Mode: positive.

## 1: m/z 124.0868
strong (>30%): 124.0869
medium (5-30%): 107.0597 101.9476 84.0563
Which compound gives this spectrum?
Fragments: 107.0597 C6H7N2+, 84.0563 C3H6N3+. Likely formula C6H9N3 ([M+H]+, ion C6H10N3+). Estimated probability 0.97. Retention 387 s.
Chance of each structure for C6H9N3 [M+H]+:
- benzene-1,3,5-triamine, Nc1cc(N)cc(N)c1 (35%)
- benzene-1,2,4-triamine, Nc1ccc(N)c(N)c1 (14%)
- not listed (51%)

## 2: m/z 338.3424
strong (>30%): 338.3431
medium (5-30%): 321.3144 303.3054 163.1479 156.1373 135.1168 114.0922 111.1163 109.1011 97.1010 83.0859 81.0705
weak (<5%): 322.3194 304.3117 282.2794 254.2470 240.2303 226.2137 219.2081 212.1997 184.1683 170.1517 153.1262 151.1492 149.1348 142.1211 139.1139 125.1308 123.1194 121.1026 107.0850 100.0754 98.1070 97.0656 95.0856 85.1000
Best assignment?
Main product ions: 321.3144 C22H41O+, 303.3054 C22H39+, 156.1373 C9H18NO+, 111.1163 C8H15+, 97.1010 C7H13+, 83.0859 C6H11+. Likely formula C22H43NO ([M+H]+, ion C22H44NO+). Likely class: Fatty Acyls. Estimated probability 0.96. Retention 465 s.

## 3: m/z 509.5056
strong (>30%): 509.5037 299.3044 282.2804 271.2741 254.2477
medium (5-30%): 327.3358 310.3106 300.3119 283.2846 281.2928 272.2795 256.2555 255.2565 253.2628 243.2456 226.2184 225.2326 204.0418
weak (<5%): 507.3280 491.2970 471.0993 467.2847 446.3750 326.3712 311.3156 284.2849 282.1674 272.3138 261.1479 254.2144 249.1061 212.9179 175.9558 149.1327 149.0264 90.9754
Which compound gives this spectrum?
Assigned ions: 299.3044 C18H39N2O+, 282.2804 C18H36NO+, 281.2928 C18H37N2+, 271.2741 C16H35N2O+, 254.2477 C16H32NO+, 253.2628 C16H33N2+. Likely formula C32H64N2O2 ([M+H]+, ion C32H65N2O2+). Likely class: Fatty Acyls. Estimated probability 0.93. Retention 558 s.
Chance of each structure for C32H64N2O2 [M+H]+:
- N-[2-(tetradecanoylamino)ethyl]hexadecanamide, CCCCCCCCCCCCCCCC(=O)NCCNC(=O)CCCCCCCCCCCCC (50%)
- not listed (50%)

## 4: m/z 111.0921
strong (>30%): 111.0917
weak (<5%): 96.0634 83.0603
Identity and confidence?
The ion is C6H11N2+. Estimated probability 0.91. Retention 600 s.

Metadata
Species named by the depositors: Homo sapiens
Mass spectrometer: maXis
Extract: SPE, 100% methanol elution
Material: culture supernatant
Medium: reinforced clostridial medium
Strain: Enterococcus faecium 503
Setting: anaerobic
Method: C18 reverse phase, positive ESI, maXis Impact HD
Data set: HMP cultures full set
